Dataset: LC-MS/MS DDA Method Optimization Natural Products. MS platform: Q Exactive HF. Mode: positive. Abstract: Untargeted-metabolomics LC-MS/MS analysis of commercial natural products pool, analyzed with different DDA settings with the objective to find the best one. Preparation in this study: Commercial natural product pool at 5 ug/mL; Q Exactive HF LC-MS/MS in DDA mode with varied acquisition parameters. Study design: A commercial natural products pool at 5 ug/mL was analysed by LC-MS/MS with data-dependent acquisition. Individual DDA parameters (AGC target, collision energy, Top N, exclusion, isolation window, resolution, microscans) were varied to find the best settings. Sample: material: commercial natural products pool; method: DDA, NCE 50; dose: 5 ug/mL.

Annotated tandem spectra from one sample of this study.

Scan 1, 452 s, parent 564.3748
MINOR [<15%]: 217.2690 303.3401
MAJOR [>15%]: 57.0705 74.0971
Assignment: No confident match or formula.

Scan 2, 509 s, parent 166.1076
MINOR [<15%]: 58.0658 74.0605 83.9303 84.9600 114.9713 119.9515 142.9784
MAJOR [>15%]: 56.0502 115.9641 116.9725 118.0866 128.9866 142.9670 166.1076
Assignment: Composition C6H16NO4+; not identified further.
Chance of each structure for C6H15NO4 [M+H]+: 2-hydroxy-N,N-bis(2-hydroxyethyl)ethanamine oxide, [O-][N+](CCO)(CCO)CCO (0.48); something else (0.52)
Assigned peaks: 56.0502 C3H6N+ (loss of C3H10O4); 58.0658 C3H8N+ (loss of C3H8O4); 74.0605 C3H8NO+ (loss of C3H8O3); 118.0866 C5H12NO2+ (loss of CH4O2); 166.1076 precursor

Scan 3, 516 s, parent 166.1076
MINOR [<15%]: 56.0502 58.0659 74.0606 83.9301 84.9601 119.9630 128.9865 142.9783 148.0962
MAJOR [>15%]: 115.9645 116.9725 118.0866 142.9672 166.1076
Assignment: Composition C6H16NO4+; not identified further.
Chance of each structure for C6H15NO4 [M+H]+: 2-hydroxy-N,N-bis(2-hydroxyethyl)ethanamine oxide, [O-][N+](CCO)(CCO)CCO (0.48); something else (0.52)
Assigned peaks: 56.0502 C3H6N+ (loss of C3H10O4); 58.0659 C3H8N+ (loss of C3H8O4); 74.0606 C3H8NO+ (loss of C3H8O3); 118.0866 C5H12NO2+ (loss of CH4O2); 166.1076 precursor

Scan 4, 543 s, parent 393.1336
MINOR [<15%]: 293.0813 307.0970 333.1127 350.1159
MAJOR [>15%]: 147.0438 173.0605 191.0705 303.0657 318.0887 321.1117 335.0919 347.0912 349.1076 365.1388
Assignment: Composition C23H21O6+; not identified further.
Assigned peaks: 147.0438 C9H7O2+; 173.0605 C11H9O2+; 191.0705 C11H11O3+; 293.0813 C18H13O4+ (loss of C5H8O2); 303.0657 C19H11O4+ (loss of C4H10O2); 307.0970 C19H15O4+ (loss of C4H6O2); 318.0887 C20H14O4+•; 333.1127 C21H17O4+ (loss of C2H4O2); 335.0919 C20H15O5+ (loss of C3H6O); 347.0912 C21H15O5+ (loss of C2H6O); 349.1076 C21H17O5+ (loss of C2H4O); 350.1159 C21H18O5+•; 365.1388 C22H21O5+ (loss of CO)

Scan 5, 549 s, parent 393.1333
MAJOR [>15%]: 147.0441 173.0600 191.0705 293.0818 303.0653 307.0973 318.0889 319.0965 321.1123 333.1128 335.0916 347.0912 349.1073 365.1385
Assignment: Composition C23H21O6+; not identified further.
Assigned peaks: 147.0441 C9H7O2+; 173.0600 C11H9O2+; 191.0705 C11H11O3+; 293.0818 C18H13O4+ (loss of C5H8O2); 303.0653 C19H11O4+ (loss of C4H10O2); 307.0973 C19H15O4+ (loss of C4H6O2); 318.0889 C20H14O4+•; 319.0965 C20H15O4+ (loss of C3H6O2); 321.1123 C20H17O4+ (loss of C3H4O2); 333.1128 C21H17O4+ (loss of C2H4O2); 335.0916 C20H15O5+ (loss of C3H6O); 347.0912 C21H15O5+ (loss of C2H6O); 349.1073 C21H17O5+ (loss of C2H4O); 365.1385 C22H21O5+ (loss of CO)

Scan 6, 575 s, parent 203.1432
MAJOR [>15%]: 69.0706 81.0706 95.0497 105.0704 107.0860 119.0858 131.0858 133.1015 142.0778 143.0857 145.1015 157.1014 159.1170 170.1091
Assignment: Composition C14H19O+; not identified further.
Assigned peaks: 69.0706 C5H9+ (loss of C9H10O); 81.0706 C6H9+ (loss of C8H10O); 95.0497 C6H7O+ (loss of C8H12); 105.0704 C8H9+ (loss of C6H10O); 107.0860 C8H11+ (loss of C6H8O); 119.0858 C9H11+ (loss of C5H8O); 131.0858 C10H11+ (loss of C4H8O); 133.1015 C10H13+ (loss of C4H6O); 142.0778 C11H10+•; 143.0857 C11H11+ (loss of C3H8O); 145.1015 C11H13+ (loss of C3H6O); 157.1014 C12H13+ (loss of C2H6O); 159.1170 C12H15+ (loss of C2H4O); 170.1091 C13H14+•

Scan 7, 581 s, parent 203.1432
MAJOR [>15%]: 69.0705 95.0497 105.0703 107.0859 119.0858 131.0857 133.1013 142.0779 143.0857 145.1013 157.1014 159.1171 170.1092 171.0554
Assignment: Composition C14H19O+; not identified further.
Assigned peaks: 69.0705 C5H9+ (loss of C9H10O); 95.0497 C6H7O+ (loss of C8H12); 105.0703 C8H9+ (loss of C6H10O); 107.0859 C8H11+ (loss of C6H8O); 119.0858 C9H11+ (loss of C5H8O); 131.0857 C10H11+ (loss of C4H8O); 133.1013 C10H13+ (loss of C4H6O); 142.0779 C11H10+•; 143.0857 C11H11+ (loss of C3H8O); 145.1013 C11H13+ (loss of C3H6O); 157.1014 C12H13+ (loss of C2H6O); 159.1171 C12H15+ (loss of C2H4O); 170.1092 C13H14+•

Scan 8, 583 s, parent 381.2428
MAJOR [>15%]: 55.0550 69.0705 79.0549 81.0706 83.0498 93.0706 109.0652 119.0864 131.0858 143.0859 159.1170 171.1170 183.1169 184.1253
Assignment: Composition C25H33O3+; not identified further.
Assigned peaks: 55.0550 C4H7+; 69.0705 C5H9+; 79.0549 C6H7+; 81.0706 C6H9+; 83.0498 C5H7O+; 93.0706 C7H9+; 109.0652 C7H9O+; 119.0864 C9H11+; 131.0858 C10H11+; 143.0859 C11H11+; 159.1170 C12H15+; 171.1170 C13H15+; 183.1169 C14H15+ (loss of C11H18O3); 184.1253 C14H16+•

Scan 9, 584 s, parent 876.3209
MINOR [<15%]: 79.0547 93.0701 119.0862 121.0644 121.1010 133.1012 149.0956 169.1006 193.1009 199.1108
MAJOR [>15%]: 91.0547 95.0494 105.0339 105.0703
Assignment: Paclitaxel, CC(=O)OC1C(=O)C2(C)C(O)CC3OCC3(OC(C)=O)C2C(OC(=O)c2ccccc2)C2(O)CC(OC(=O)C(O)C(NC(=O)c3ccccc3)c3ccccc3)C(C)=C1C2(C)C or a close isomer (C47H51NO14, [M+Na]+).
Chance of each structure for C47H51NO14 [M+Na]+: Paclitaxel, CC(=O)OC1C(=O)C2(C)C(O)CC3OCC3(OC(C)=O)C2C(OC(=O)c2ccccc2)C2(O)CC(OC(=O)C(O)C(NC(=O)c3ccccc3)c3ccccc3)C(C)=C1C2(C)C (0.43); CC(=O)OC1CC2OCC2(OC(C)=O)C2C(OC(=O)c3ccccc3)C3(O)CC(OC(=O)C(O)C(NC(=O)c4ccccc4)c4ccccc4)C(C)=C(C(O)C(=O)C12C)C3(C)C (0.07); CC(=O)OC1C(=O)C2(C)C(O)CC3OCC3(OC(C)=O)C2C(O)C2(O)CC(OC(=O)C(OC(=O)c3ccccc3)C(NC(=O)c3ccccc3)c3ccccc3)C(C)=C1C2(C)C (0.06); CC(=O)OC1C(=O)C2(C)C(O)CC3OCC3(OC(C)=O)C2C(OC(=O)c2ccccc2)C2(O)C(OC(=O)C(O)C(NC(=O)c3ccccc3)c3ccccc3)CC(C)=C1C2(C)C (0.05); CC(=O)OC1C2=C(C)C(OC(=O)C(O)C(NC(=O)c3ccccc3)c3ccccc3)CC3(O)C2(C)CC3(OC(=O)c2ccccc2)C2C3(OC(C)=O)COC3CC(O)C2(C)C1O (0.05); something else (0.34)
Assigned peaks: 79.0547 C6H7+; 91.0547 C7H7+; 93.0701 C7H9+; 95.0494 C6H7O+; 105.0339 C7H5O+; 105.0703 C8H9+; 119.0862 C9H11+; 121.0644 C8H9O+; 121.1010 C9H13+; 133.1012 C10H13+; 149.0956 C10H13O+; 169.1006 C13H13+; 193.1009 C15H13+

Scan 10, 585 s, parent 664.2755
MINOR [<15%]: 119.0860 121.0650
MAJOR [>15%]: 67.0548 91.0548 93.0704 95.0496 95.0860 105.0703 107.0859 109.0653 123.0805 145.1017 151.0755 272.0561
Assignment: Composition C36H42NO11+; not identified further.
Assigned peaks: 67.0548 C5H7+; 91.0548 C7H7+; 93.0704 C7H9+; 95.0496 C6H7O+; 95.0860 C7H11+; 105.0703 C8H9+; 107.0859 C8H11+; 109.0653 C7H9O+; 119.0860 C9H11+; 121.0650 C8H9O+; 123.0805 C8H11O+; 145.1017 C11H13+; 151.0755 C9H11O2+; 272.0561 C14H10NO5+

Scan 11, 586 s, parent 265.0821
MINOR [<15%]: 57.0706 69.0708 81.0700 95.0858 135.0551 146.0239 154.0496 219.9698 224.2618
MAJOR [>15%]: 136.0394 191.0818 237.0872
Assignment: Composition C12H13N2O5+; not identified further. Possibly formed in the source.
Assigned peaks: 57.0706 C4H9+; 69.0708 C5H9+ (loss of C7H4N2O5); 81.0700 C6H9+ (loss of C6H4N2O5); 135.0551 C7H7N2O+ (loss of C5H6O4); 136.0394 C7H6NO2+ (loss of C5H7NO3); 154.0496 C7H8NO3+ (loss of C5H5NO2); 191.0818 C10H11N2O2+ (loss of C2H2O3); 237.0872 C11H13N2O4+ (loss of CO)

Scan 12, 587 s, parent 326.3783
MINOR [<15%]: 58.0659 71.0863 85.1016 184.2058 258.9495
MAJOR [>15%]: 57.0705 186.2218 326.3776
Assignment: Composition C22H48N+; not identified further.
Assigned peaks: 57.0705 C4H9+; 58.0659 C3H8N+; 71.0863 C5H11+; 85.1016 C6H13+; 184.2058 C12H26N+ (loss of C10H22); 186.2218 C12H28N+ (loss of C10H20); 326.3776 precursor

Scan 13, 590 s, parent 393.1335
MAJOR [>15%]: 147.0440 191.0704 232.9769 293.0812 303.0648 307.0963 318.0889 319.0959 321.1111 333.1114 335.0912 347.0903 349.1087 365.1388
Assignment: Composition C23H21O6+; not identified further.
Assigned peaks: 147.0440 C9H7O2+; 191.0704 C11H11O3+; 293.0812 C18H13O4+ (loss of C5H8O2); 307.0963 C19H15O4+ (loss of C4H6O2); 318.0889 C20H14O4+•; 335.0912 C20H15O5+ (loss of C3H6O); 349.1087 C21H17O5+ (loss of C2H4O); 365.1388 C22H21O5+ (loss of CO)

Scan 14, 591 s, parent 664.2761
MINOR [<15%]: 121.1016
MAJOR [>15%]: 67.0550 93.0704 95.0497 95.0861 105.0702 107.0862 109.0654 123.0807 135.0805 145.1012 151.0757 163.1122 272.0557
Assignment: Composition C36H42NO11+; not identified further.
Assigned peaks: 67.0550 C5H7+; 93.0704 C7H9+; 95.0497 C6H7O+; 95.0861 C7H11+; 105.0702 C8H9+; 107.0862 C8H11+; 109.0654 C7H9O+; 121.1016 C9H13+; 123.0807 C8H11O+; 135.0805 C9H11O+; 145.1012 C11H13+; 151.0757 C9H11O2+; 163.1122 C11H15O+; 272.0557 C14H10NO5+

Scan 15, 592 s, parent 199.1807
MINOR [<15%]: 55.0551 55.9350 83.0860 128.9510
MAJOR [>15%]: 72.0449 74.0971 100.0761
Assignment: Likely formula C11H22N2O ([M+H]+, ion C11H23N2O+).
Chance of each structure for C11H22N2O [M+H]+: 3-cyclohexyl-1,1-diethylurea, CCN(CC)C(=O)NC1CCCCC1 (0.20); something else (0.80)
Assigned peaks: 55.0551 C4H7+ (loss of C7H16N2O); 72.0449 C3H6NO+ (loss of C8H17N); 74.0971 C4H12N+ (loss of C7H11NO); 83.0860 C6H11+ (loss of C5H12N2O); 100.0761 C5H10NO+ (loss of C6H13N)

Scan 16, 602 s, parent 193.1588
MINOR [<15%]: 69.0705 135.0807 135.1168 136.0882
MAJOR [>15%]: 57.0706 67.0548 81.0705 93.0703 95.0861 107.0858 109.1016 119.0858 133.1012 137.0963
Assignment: Likely formula C13H20O ([M+H]+, ion C13H21O+).
Chance of each structure for C13H20O [M+H]+: beta-ionone, CC(=O)C=CC1=C(C)CCCC1(C)C (0.29); 2-methyl-3-(2,6,6-trimethylcyclohex-2-en-1-yl)prop-2-enal, CC(C=O)=CC1C(C)=CCCC1(C)C (0.04); 3a,6-dimethyl-6a-propan-2-yl-3,4-dihydro-1H-pentalen-2-one, CC1=CCC2(C)CC(=O)CC12C(C)C (0.04); CC(C)=C1CCC2(C)CC(=O)CC12C (0.03); something else (0.60)
Assigned peaks: 57.0706 C4H9+ (loss of C9H12O); 67.0548 C5H7+ (loss of C8H14O); 69.0705 C5H9+ (loss of C8H12O); 81.0705 C6H9+ (loss of C7H12O); 93.0703 C7H9+ (loss of C6H12O); 95.0861 C7H11+ (loss of C6H10O); 107.0858 C8H11+ (loss of C5H10O); 109.1016 C8H13+ (loss of C5H8O); 119.0858 C9H11+ (loss of C4H10O); 133.1012 C10H13+ (loss of C3H8O); 135.0807 C9H11O+ (loss of C4H10); 135.1168 C10H15+ (loss of C3H6O); 136.0882 C9H12O+•; 137.0963 C9H13O+ (loss of C4H8)

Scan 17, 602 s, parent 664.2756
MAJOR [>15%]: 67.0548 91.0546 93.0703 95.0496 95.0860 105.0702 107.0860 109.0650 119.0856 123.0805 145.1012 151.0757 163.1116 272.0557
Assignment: Composition C36H42NO11+; not identified further.
Assigned peaks: 67.0548 C5H7+; 91.0546 C7H7+; 93.0703 C7H9+; 95.0496 C6H7O+; 95.0860 C7H11+; 105.0702 C8H9+; 107.0860 C8H11+; 109.0650 C7H9O+; 119.0856 C9H11+; 123.0805 C8H11O+; 145.1012 C11H13+; 151.0757 C9H11O2+; 163.1116 C11H15O+; 272.0557 C14H10NO5+

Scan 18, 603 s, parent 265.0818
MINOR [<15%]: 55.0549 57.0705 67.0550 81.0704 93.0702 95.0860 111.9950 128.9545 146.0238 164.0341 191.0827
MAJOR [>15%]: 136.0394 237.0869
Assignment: Ion formula probably C12H13N2O5+. Possibly formed in the source.
Assigned peaks: 55.0549 C4H7+; 57.0705 C4H9+; 67.0550 C5H7+ (loss of C7H6N2O5); 81.0704 C6H9+ (loss of C6H4N2O5); 93.0702 C7H9+ (loss of C5H4N2O5); 136.0394 C7H6NO2+ (loss of C5H7NO3); 164.0341 C8H6NO3+ (loss of C4H7NO2); 191.0827 C10H11N2O2+ (loss of C2H2O3); 237.0869 C11H13N2O4+ (loss of CO)

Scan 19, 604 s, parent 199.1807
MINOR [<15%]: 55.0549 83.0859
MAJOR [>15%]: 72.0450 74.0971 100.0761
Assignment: Likely formula C11H22N2O ([M+H]+, ion C11H23N2O+).
Chance of each structure for C11H22N2O [M+H]+: 3-cyclohexyl-1,1-diethylurea, CCN(CC)C(=O)NC1CCCCC1 (0.20); something else (0.80)
Assigned peaks: 55.0549 C4H7+ (loss of C7H16N2O); 72.0450 C3H6NO+ (loss of C8H17N); 74.0971 C4H12N+ (loss of C7H11NO); 83.0859 C6H11+ (loss of C5H12N2O); 100.0761 C5H10NO+ (loss of C6H13N)

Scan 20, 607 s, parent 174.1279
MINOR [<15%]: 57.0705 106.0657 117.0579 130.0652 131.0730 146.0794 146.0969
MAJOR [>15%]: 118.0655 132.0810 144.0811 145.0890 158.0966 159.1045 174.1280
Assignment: [M+H]+ of 2,2,4-Trimethyl-1,2-dihydroquinoline (C12H15N); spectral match. CC1=CC(C)(C)Nc2ccccc21.
Assigned peaks: 57.0705 C4H9+ (loss of C8H7N); 106.0657 C7H8N+ (loss of C5H8); 118.0655 C8H8N+ (loss of C4H8); 130.0652 C9H8N+ (loss of C3H8); 131.0730 C9H9N+•; 132.0810 C9H10N+ (loss of C3H6); 144.0811 C10H10N+ (loss of C2H6); 145.0890 C10H11N+•; 146.0969 C10H12N+ (loss of C2H4); 158.0966 C11H12N+ (loss of CH4); 159.1045 C11H13N+•; 174.1280 precursor
